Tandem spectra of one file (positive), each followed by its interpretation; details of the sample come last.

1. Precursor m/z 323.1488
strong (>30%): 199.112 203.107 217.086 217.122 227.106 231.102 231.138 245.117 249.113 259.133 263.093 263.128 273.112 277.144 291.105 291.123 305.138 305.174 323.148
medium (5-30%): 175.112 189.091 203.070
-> Ion formula C17H23O6+; adduct and structure open. Estimated probability 1.00. Retention time: 15.1 min.
Annotated peaks: 323.148 C17H23O6+ (precursor); 305.138 C17H21O5+ (H2O lost); 291.123 C16H19O5+ (CH4O lost); 277.144 C16H21O4+ (CH2O2 lost); 273.112 C16H17O4+ (CH6O2 lost); 263.128 C15H19O4+ (C2H4O2 lost); 259.133 C16H19O3+ (CH2O2 + H2O lost); 249.113 C14H17O4+ (C3H6O2 lost); 245.117 C15H17O3+ (C2H6O3 lost); 231.138 C15H19O2+ (C2H4O4 lost); 231.102 C14H15O3+ (C3H8O3 lost); 227.106 C15H15O2+ (C2H8O4 lost); 217.122 C14H17O2+; 217.086 C13H13O3+; 203.107 C13H15O2+; 203.070 C12H11O3+; 199.112 C14H15O+; 189.091 C12H13O2+; 175.112 C12H15O+

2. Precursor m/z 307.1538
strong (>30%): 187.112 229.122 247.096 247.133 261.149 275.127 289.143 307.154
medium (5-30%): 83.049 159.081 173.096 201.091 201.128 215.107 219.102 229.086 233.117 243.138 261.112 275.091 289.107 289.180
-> Ion formula C17H23O5+; adduct and structure open. Estimated probability 0.99. Retention time: 15.0 min.
Annotated peaks: 307.154 C17H23O5+ (precursor); 289.143 C17H21O4+ (H2O lost); 261.149 C16H21O3+ (CH2O2 lost); 261.112 C15H17O4+ (C2H6O lost); 247.133 C15H19O3+ (C2H4O2 lost); 247.096 C14H15O4+ (C3H8O lost); 243.138 C16H19O2+ (CH2O2 + H2O lost); 233.117 C14H17O3+ (C3H6O2 lost); 229.122 C15H17O2+ (C2H6O3 lost); 229.086 C14H13O3+ (C3H10O2 lost); 219.102 C13H15O3+ (C4H8O2 lost); 215.107 C14H15O2+ (C3H8O3 lost); 201.128 C14H17O+; 201.091 C13H13O2+; 187.112 C13H15O+; 173.096 C12H13O+; 159.081 C11H11O+; 83.049 C5H7O+

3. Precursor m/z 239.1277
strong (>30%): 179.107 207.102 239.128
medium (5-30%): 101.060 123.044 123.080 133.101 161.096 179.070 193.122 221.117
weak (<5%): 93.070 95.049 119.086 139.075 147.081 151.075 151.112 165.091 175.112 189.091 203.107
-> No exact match. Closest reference: Methyl jasmonate, CCC=CCC1C(=O)CCC1CC(=O)OC ([M+H]+ 225.1485), shifted by +13.9793 (+O -H2). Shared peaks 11, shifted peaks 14. That gives C13H18O4 ([M+H]+). Treat the relationship as a lead only. Retention time: 15.3 min.
Annotated peaks: 239.128 C13H19O4+ (precursor); 221.117 C13H17O3+ (H2O lost); 207.102 C12H15O3+ (CH4O lost); 203.107 C13H15O2+ (2 H2O lost); 193.122 C12H17O2+ (CH2O2 lost); 189.091 C12H13O2+ (CH6O2 lost); 179.107 C11H15O2+ (C2H4O2 lost); 179.070 C10H11O3+ (C3H8O lost); 175.112 C12H15O+ (CH2O2 + H2O lost); 165.091 C10H13O2+ (C3H6O2 lost); 161.096 C11H13O+ (C2H6O3 lost); 151.112 C10H15O+ (C3H4O3 lost); 151.075 C9H11O2+ (C4H8O2 lost); 147.081 C10H11O+ (C3H8O3 lost); 133.101 C10H13+; 123.080 C8H11O+; 123.044 C7H7O2+; 119.086 C9H11+; 95.049 C6H7O+; 93.070 C7H9+

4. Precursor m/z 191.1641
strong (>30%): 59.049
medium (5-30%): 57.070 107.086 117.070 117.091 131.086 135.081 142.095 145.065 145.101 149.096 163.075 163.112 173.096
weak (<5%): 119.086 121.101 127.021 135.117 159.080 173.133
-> C10H23O3+; most likely C10H22O3 as [M+H]+. No structure assigned. Class: Organooxygen compounds. Estimated probability 0.94. Retention time: 15.2 min.
Annotated peaks: 121.101 C9H13+ (CH10O3 lost); 117.091 C6H13O2+ (C4H10O lost); 107.086 C8H11+ (C2H12O3 lost); 59.049 C3H7O+; 57.070 C4H9+

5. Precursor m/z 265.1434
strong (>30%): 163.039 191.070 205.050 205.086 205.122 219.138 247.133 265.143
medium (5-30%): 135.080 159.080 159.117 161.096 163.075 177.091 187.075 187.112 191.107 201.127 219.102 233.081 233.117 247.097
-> Ion formula C15H21O4+; adduct and structure open. Estimated probability 1.00. Retention time: 15.0 min.
Annotated peaks: 265.143 C15H21O4+ (precursor); 247.133 C15H19O3+ (H2O lost); 233.117 C14H17O3+ (CH4O lost); 219.138 C14H19O2+ (CH2O2 lost); 219.102 C13H15O3+ (C2H6O lost); 205.122 C13H17O2+ (C2H4O2 lost); 205.086 C12H13O3+ (C3H8O lost); 201.127 C14H17O+ (CH2O2 + H2O lost); 191.107 C12H15O2+ (C3H6O2 lost); 191.070 C11H11O3+ (C4H10O lost); 187.112 C13H15O+ (C2H6O3 lost); 187.075 C12H11O2+ (C3H10O2 lost); 177.091 C11H13O2+ (C4H8O2 lost); 163.075 C10H11O2+; 163.039 C9H7O3+; 161.096 C11H13O+; 159.117 C12H15+; 159.080 C11H11O+; 135.080 C9H11O+

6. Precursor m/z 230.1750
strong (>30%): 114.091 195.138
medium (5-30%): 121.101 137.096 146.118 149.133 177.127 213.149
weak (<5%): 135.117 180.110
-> Ion formula C12H24NO3+; adduct and structure open. Estimated probability 1.00. Retention time: 15.0 min.
Annotated peaks: 213.149 C12H21O3+ (NH3 lost); 195.138 C12H19O2+ (H2O + NH3 lost); 177.127 C12H17O+ (2 H2O + NH3 lost); 149.133 C11H17+ (CH7NO3 lost); 137.096 C9H13O+ (C3H11NO2 lost); 135.117 C10H15+ (C2H9NO3 lost); 121.101 C9H13+

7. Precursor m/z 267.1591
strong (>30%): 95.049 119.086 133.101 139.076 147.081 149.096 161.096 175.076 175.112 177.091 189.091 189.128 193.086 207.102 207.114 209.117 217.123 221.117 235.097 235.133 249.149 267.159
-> Ion formula C15H23O4+; adduct and structure open. Estimated probability 1.00. Retention time: 15.3 min.
Annotated peaks: 267.159 C15H23O4+ (precursor); 249.149 C15H21O3+ (H2O lost); 235.133 C14H19O3+ (CH4O lost); 221.117 C13H17O3+ (C2H6O lost); 217.123 C14H17O2+ (CH6O2 lost); 209.117 C12H17O3+ (C3H6O lost); 207.102 C12H15O3+ (C3H8O lost); 193.086 C11H13O3+ (C4H10O lost); 189.128 C13H17O+ (C2H6O3 lost); 189.091 C12H13O2+ (C3H10O2 lost); 177.091 C11H13O2+ (C4H10O2 lost); 175.112 C12H15O+ (C3H8O3 lost); 161.096 C11H13O+; 149.096 C10H13O+; 147.081 C10H11O+; 139.076 C8H11O2+; 133.101 C10H13+; 119.086 C9H11+; 95.049 C6H7O+

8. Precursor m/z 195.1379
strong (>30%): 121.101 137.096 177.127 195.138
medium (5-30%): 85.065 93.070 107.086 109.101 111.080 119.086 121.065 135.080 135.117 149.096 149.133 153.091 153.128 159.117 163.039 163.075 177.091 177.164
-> Ion formula C12H19O2+; adduct and structure open. Estimated probability 1.00. Possibly an in-source product of scan 6. Retention time: 15.0 min.
Annotated peaks: 195.138 C12H19O2+ (precursor); 177.127 C12H17O+ (H2O lost); 159.117 C12H15+ (2 H2O lost); 153.128 C10H17O+ (C2H2O lost); 153.091 C9H13O2+ (C3H6 lost); 149.133 C11H17+ (CH2O2 lost); 149.096 C10H13O+ (C2H6O lost); 137.096 C9H13O+ (C3H6O lost); 135.117 C10H15+ (C2H4O2 lost); 135.080 C9H11O+ (C3H8O lost); 121.101 C9H13+ (C3H6O2 lost); 121.065 C8H9O+ (C4H10O lost); 119.086 C9H11+ (C3H8O2 lost); 111.080 C7H11O+ (C5H8O lost); 109.101 C8H13+ (C4H6O2 lost); 107.086 C8H11+ (C4H8O2 lost); 93.070 C7H9+; 85.065 C5H9O+

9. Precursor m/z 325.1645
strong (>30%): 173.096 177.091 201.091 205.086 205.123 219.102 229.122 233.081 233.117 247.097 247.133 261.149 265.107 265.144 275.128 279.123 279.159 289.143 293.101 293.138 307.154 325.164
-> C17H25O6+; most likely C17H24O6 as [M+H]+. No structure assigned. Estimated probability 0.86. Retention time: 15.1 min.
Annotated peaks: 325.164 C17H25O6+ (precursor); 307.154 C17H23O5+ (H2O lost); 293.138 C16H21O5+ (CH4O lost); 289.143 C17H21O4+ (2 H2O lost); 279.159 C16H23O4+ (CH2O2 lost); 279.123 C15H19O5+ (C2H6O lost); 275.128 C16H19O4+ (CH6O2 lost); 265.144 C15H21O4+ (C2H4O2 lost); 265.107 C14H17O5+ (C3H8O lost); 261.149 C16H21O3+ (CH2O2 + H2O lost); 247.133 C15H19O3+ (C2H6O3 lost); 247.097 C14H15O4+ (C3H10O2 lost); 233.117 C14H17O3+ (C3H8O3 lost); 229.122 C15H17O2+ (C2H8O4 lost); 219.102 C13H15O3+; 205.123 C13H17O2+; 205.086 C12H13O3+; 177.091 C11H13O2+; 173.096 C12H13O+

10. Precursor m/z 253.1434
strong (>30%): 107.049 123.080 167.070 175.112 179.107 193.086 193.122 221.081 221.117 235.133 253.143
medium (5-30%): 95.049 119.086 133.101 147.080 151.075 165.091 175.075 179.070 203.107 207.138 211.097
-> Ion formula C14H21O4+; adduct and structure open. Estimated probability 1.00. Retention time: 15.3 min.
Annotated peaks: 253.143 C14H21O4+ (precursor); 235.133 C14H19O3+ (H2O lost); 221.117 C13H17O3+ (CH4O lost); 211.097 C11H15O4+ (C3H6 lost); 207.138 C13H19O2+ (CH2O2 lost); 203.107 C13H15O2+ (CH6O2 lost); 193.122 C12H17O2+ (C2H4O2 lost); 193.086 C11H13O3+ (C3H8O lost); 179.107 C11H15O2+ (C3H6O2 lost); 179.070 C10H11O3+ (C4H10O lost); 175.112 C12H15O+ (C2H6O3 lost); 175.075 C11H11O2+ (C3H10O2 lost); 167.070 C9H11O3+ (C5H10O lost); 165.091 C10H13O2+ (C4H8O2 lost); 151.075 C9H11O2+; 147.080 C10H11O+; 133.101 C10H13+; 123.080 C8H11O+; 119.086 C9H11+; 107.049 C7H7O+; 95.049 C6H7O+

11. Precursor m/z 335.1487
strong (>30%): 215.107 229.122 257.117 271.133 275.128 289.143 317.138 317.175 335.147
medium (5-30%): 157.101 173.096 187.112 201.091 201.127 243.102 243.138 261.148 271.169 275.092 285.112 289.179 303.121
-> Ion formula C18H23O6+; adduct and structure open. Estimated probability 1.00. Retention time: 15.1 min.
Annotated peaks: 335.147 C18H23O6+ (precursor); 317.138 C18H21O5+ (H2O lost); 289.143 C17H21O4+ (CH2O2 lost); 285.112 C17H17O4+ (CH6O2 lost); 275.128 C16H19O4+ (C2H4O2 lost); 275.092 C15H15O5+ (C3H8O lost); 271.133 C17H19O3+ (CH2O2 + H2O lost); 261.148 C16H21O3+ (C2H2O3 lost); 257.117 C16H17O3+ (C2H6O3 lost); 243.138 C16H19O2+ (C2H4O4 lost); 243.102 C15H15O3+ (C3H8O3 lost); 229.122 C15H17O2+; 215.107 C14H15O2+; 201.127 C14H17O+; 201.091 C13H13O2+; 187.112 C13H15O+; 173.096 C12H13O+; 157.101 C12H13+

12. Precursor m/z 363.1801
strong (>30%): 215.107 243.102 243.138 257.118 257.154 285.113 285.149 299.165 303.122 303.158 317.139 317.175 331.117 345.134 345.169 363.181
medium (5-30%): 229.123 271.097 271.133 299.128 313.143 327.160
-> C20H27O6+; most likely C20H26O6 as [M+H]+. No structure assigned. Estimated probability 0.83. Retention time: 15.3 min.
Structure candidates for C20H26O6 [M+H]+, most likely first: 0.06 COC1CC2(C)C(=O)OC3C(O)c4c(cc(=O)oc4C(C)C)C(C)(C1)C32; 0.06 C=C1CC23CC1CCC2C1(CCC(=O)O)OC(=O)C(C)C1C3C(=O)OC; 0.03 gibberellin A34 methyl ester, C=C1CC23CC1CCC2C12CC(O)C(O)C(C)(C(=O)O1)C2C3C(=O)OC; 0.85 something else
Annotated peaks: 363.181 C20H27O6+ (precursor); 345.169 C20H25O5+ (H2O lost); 327.160 C20H23O4+ (2 H2O lost); 317.175 C19H25O4+ (CH2O2 lost); 317.139 C18H21O5+ (C2H6O lost); 313.143 C19H21O4+ (CH6O2 lost); 303.122 C17H19O5+ (C3H8O lost); 299.165 C19H23O3+ (CH2O2 + H2O lost); 299.128 C18H19O4+ (C2H8O2 lost); 285.149 C18H21O3+ (C2H6O3 lost); 285.113 C17H17O4+ (C3H10O2 lost); 271.133 C17H19O3+ (C3H8O3 lost); 257.154 C17H21O2+; 257.118 C16H17O3+; 243.138 C16H19O2+; 243.102 C15H15O3+; 229.123 C15H17O2+; 215.107 C14H15O2+

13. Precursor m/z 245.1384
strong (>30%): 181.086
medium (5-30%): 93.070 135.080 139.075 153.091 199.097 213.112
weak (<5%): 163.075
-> C12H21O5+; most likely C12H20O5 as [M+H]+. No structure assigned. Estimated probability 0.98. Retention time: 15.3 min.
Annotated peaks: 213.112 C11H17O4+ (CH4O lost); 199.097 C10H15O4+ (C2H6O lost); 181.086 C10H13O3+ (C2H8O2 lost); 163.075 C10H11O2+ (C2H10O3 lost); 153.091 C9H13O2+ (C3H8O3 lost); 139.075 C8H11O2+; 135.080 C9H11O+; 93.070 C7H9+

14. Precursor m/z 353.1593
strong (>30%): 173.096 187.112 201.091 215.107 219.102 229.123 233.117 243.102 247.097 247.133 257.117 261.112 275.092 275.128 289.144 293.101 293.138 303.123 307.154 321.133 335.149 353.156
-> Unassigned. Retention time: 15.2 min.

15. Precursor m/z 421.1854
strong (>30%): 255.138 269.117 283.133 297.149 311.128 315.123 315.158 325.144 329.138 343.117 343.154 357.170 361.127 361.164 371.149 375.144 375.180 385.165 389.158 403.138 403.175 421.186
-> C22H29O8+; most likely C22H28O8 as [M+H]+. No structure assigned. Estimated probability 0.89. Retention time: 15.3 min.
Annotated peaks: 421.186 C22H29O8+ (precursor); 403.175 C22H27O7+ (H2O lost); 385.165 C22H25O6+ (2 H2O lost); 375.180 C21H27O6+ (CH2O2 lost); 375.144 C20H23O7+ (C2H6O lost); 371.149 C21H23O6+ (CH6O2 lost); 361.164 C20H25O6+ (C2H4O2 lost); 357.170 C21H25O5+ (CH2O2 + H2O lost); 343.154 C20H23O5+ (C2H6O3 lost); 343.117 C19H19O6+ (C3H10O2 lost); 329.138 C19H21O5+ (C3H8O3 lost); 325.144 C20H21O4+ (C2H8O4 lost); 315.158 C19H23O4+; 315.123 C18H19O5+; 311.128 C19H19O4+; 297.149 C19H21O3+; 283.133 C18H19O3+; 269.117 C17H17O3+; 255.138 C17H19O2+

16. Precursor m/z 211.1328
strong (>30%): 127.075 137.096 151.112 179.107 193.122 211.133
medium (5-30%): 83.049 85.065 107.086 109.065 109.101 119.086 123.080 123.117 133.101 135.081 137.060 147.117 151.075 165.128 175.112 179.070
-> Ion formula C12H19O3+; adduct and structure open. Estimated probability 1.00. Retention time: 15.2 min.
Annotated peaks: 211.133 C12H19O3+ (precursor); 193.122 C12H17O2+ (H2O lost); 179.107 C11H15O2+ (CH4O lost); 175.112 C12H15O+ (2 H2O lost); 165.128 C11H17O+ (CH2O2 lost); 151.112 C10H15O+ (C2H4O2 lost); 151.075 C9H11O2+ (C3H8O lost); 147.117 C11H15+ (CH2O2 + H2O lost); 137.096 C9H13O+ (C3H6O2 lost); 137.060 C8H9O2+ (C4H10O lost); 135.081 C9H11O+ (C3H8O2 lost); 133.101 C10H13+ (C2H6O3 lost); 127.075 C7H11O2+ (C5H8O lost); 123.117 C9H15+ (C3H4O3 lost); 123.080 C8H11O+ (C4H8O2 lost); 119.086 C9H11+ (C3H8O3 lost); 109.101 C8H13+; 109.065 C7H9O+; 107.086 C8H11+; 85.065 C5H9O+; 83.049 C5H7O+

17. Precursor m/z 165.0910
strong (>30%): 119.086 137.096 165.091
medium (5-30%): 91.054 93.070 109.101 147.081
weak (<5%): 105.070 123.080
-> Ion formula C10H13O2+; adduct and structure open. Estimated probability 1.00. Retention time: 15.2 min.
Annotated peaks: 165.091 C10H13O2+ (precursor); 147.081 C10H11O+ (H2O lost); 137.096 C9H13O+ (CO lost); 123.080 C8H11O+ (C2H2O lost); 119.086 C9H11+ (CH2O2 lost); 109.101 C8H13+ (C2O2 lost); 105.070 C8H9+ (C2H4O2 lost); 93.070 C7H9+ (C3H4O2 lost); 91.054 C7H7+ (C3H6O2 lost)

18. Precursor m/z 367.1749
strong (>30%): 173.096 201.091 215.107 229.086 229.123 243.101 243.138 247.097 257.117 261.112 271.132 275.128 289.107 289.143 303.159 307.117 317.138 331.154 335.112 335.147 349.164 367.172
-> Unknown. Retention time: 15.2 min.

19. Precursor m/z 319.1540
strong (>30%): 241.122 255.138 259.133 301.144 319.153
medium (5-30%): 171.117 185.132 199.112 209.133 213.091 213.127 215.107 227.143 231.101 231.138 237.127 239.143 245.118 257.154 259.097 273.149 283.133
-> Ion formula C18H23O5+; adduct and structure open. Estimated probability 1.00. Retention time: 15.2 min.
Annotated peaks: 319.153 C18H23O5+ (precursor); 301.144 C18H21O4+ (H2O lost); 283.133 C18H19O3+ (2 H2O lost); 273.149 C17H21O3+ (CH2O2 lost); 259.133 C16H19O3+ (C2H4O2 lost); 259.097 C15H15O4+ (C3H8O lost); 257.154 C17H21O2+ (CH2O3 lost); 255.138 C17H19O2+ (CH2O2 + H2O lost); 245.118 C15H17O3+ (C3H6O2 lost); 241.122 C16H17O2+ (C2H6O3 lost); 239.143 C17H19O+ (CH4O4 lost); 237.127 C17H17O+ (CH6O4 lost); 231.138 C15H19O2+ (C3H4O3 lost); 231.101 C14H15O3+ (C4H8O2 lost); 227.143 C16H19O+ (C2H4O4 lost); 215.107 C14H15O2+; 213.127 C15H17O+; 213.091 C14H13O2+; 209.133 C16H17+; 199.112 C14H15O+; 185.132 C14H17+; 171.117 C13H15+

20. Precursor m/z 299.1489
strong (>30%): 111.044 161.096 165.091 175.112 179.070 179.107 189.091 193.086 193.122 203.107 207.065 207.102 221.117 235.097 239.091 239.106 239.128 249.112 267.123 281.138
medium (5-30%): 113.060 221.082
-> C15H23O6+; most likely C15H22O6 as [M+H]+. No structure assigned. Estimated probability 0.89. Retention time: 15.1 min.
Annotated peaks: 281.138 C15H21O5+ (H2O lost); 267.123 C14H19O5+ (CH4O lost); 249.112 C14H17O4+ (CH6O2 lost); 239.128 C13H19O4+ (C2H4O2 lost); 239.091 C12H15O5+ (C3H8O lost); 235.097 C13H15O4+ (C2H8O2 lost); 221.117 C13H17O3+ (C2H6O3 lost); 221.082 C12H13O4+ (C3H10O2 lost); 207.102 C12H15O3+ (C3H8O3 lost); 203.107 C13H15O2+ (C2H8O4 lost); 193.122 C12H17O2+; 193.086 C11H13O3+; 189.091 C12H13O2+; 179.107 C11H15O2+; 179.070 C10H11O3+; 175.112 C12H15O+; 165.091 C10H13O2+; 161.096 C11H13O+; 113.060 C6H9O2+; 111.044 C6H7O2+

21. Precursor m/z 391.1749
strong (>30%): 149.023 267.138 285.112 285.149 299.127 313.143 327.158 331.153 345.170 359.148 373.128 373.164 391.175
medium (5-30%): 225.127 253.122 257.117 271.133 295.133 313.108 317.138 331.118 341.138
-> C21H27O7+; most likely C21H26O7 as [M+H]+. No structure assigned. Estimated probability 0.83. Retention time: 15.2 min.
Structure candidates for C21H26O7 [M+H]+, most likely first: 0.08 COC1=CC(O)C2CC3OC(=O)CC4C(C)=C(OC)C(=O)C(C2(C)C1=O)C34C; 0.06 Salvinorin B, COC(=O)C1CC(O)C(=O)C2C1(C)CCC1C(=O)OC(c3ccoc3)CC12C; 0.86 something else
Annotated peaks: 391.175 C21H27O7+ (precursor); 373.164 C21H25O6+ (H2O lost); 345.170 C20H25O5+ (CH2O2 lost); 341.138 C20H21O5+ (CH6O2 lost); 331.153 C19H23O5+ (C2H4O2 lost); 331.118 C18H19O6+ (C3H8O lost); 327.158 C20H23O4+ (CH2O2 + H2O lost); 317.138 C18H21O5+ (C3H6O2 lost); 313.143 C19H21O4+ (C2H6O3 lost); 313.108 C18H17O5+ (C3H10O2 lost); 299.127 C18H19O4+ (C3H8O3 lost); 295.133 C19H19O3+ (C2H8O4 lost); 285.149 C18H21O3+; 285.112 C17H17O4+; 271.133 C17H19O3+; 267.138 C18H19O2+; 257.117 C16H17O3+; 253.122 C17H17O2+; 225.127 C16H17O+; 149.023 C8H5O3+

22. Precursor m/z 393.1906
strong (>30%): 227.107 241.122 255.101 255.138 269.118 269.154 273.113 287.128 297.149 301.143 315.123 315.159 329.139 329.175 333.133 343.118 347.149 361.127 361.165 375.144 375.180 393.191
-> Ion formula C21H29O7+; adduct and structure open. Estimated probability 0.98. Retention time: 15.3 min.
Annotated peaks: 393.191 C21H29O7+ (precursor); 375.180 C21H27O6+ (H2O lost); 361.165 C20H25O6+ (CH4O lost); 347.149 C19H23O6+ (C2H6O lost); 333.133 C18H21O6+ (C3H8O lost); 329.175 C20H25O4+ (CH2O2 + H2O lost); 329.139 C19H21O5+ (C2H8O2 lost); 315.159 C19H23O4+ (C2H6O3 lost); 315.123 C18H19O5+ (C3H10O2 lost); 301.143 C18H21O4+ (C3H8O3 lost); 297.149 C19H21O3+ (C2H8O4 lost); 287.128 C17H19O4+; 273.113 C16H17O4+; 269.154 C18H21O2+; 255.138 C17H19O2+; 241.122 C16H17O2+; 227.107 C15H15O2+

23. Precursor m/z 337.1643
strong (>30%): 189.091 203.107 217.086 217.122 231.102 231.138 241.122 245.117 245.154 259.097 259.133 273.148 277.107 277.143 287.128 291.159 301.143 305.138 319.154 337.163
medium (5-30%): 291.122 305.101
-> Not annotated. Retention time: 15.1 min.

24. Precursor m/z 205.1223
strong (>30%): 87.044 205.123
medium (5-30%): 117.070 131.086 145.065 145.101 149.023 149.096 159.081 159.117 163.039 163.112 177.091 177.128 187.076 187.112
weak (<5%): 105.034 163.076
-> Ion formula C13H17O2+; adduct and structure open. Estimated probability 0.99. Retention time: 15.3 min.
Annotated peaks: 205.123 C13H17O2+ (precursor); 187.112 C13H15O+ (H2O lost); 177.128 C12H17O+ (CO lost); 177.091 C11H13O2+ (C2H4 lost); 163.112 C11H15O+ (C2H2O lost); 163.076 C10H11O2+ (C3H6 lost); 159.117 C12H15+ (CH2O2 lost); 159.081 C11H11O+ (C2H6O lost); 149.096 C10H13O+ (C3H4O lost); 145.101 C11H13+ (C2H4O2 lost); 145.065 C10H9O+ (C3H8O lost); 131.086 C10H11+ (C3H6O2 lost); 117.070 C9H9+ (C4H8O2 lost); 105.034 C7H5O+; 87.044 C4H7O2+

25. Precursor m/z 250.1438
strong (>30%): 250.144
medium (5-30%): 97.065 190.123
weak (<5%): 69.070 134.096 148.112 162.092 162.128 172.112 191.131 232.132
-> Ion formula C14H20NO3+; adduct and structure open. Estimated probability 1.00. Retention time: 15.3 min.
Annotated peaks: 250.144 C14H20NO3+ (precursor); 191.131 C12H17NO+•; 190.123 C12H16NO+ (C2H4O2 lost); 172.112 C12H14N+ (C2H6O3 lost); 162.128 C11H16N+ (C3H4O3 lost); 162.092 C10H12NO+ (C4H8O2 lost); 148.112 C10H14N+; 134.096 C9H12N+; 97.065 C6H9O+; 69.070 C5H9+

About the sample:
Source given for the study: environmental samples
Extract: PPL solid-phase extraction
Material: algae extract 15% in marine DOM
Method: laboratory 24
Title: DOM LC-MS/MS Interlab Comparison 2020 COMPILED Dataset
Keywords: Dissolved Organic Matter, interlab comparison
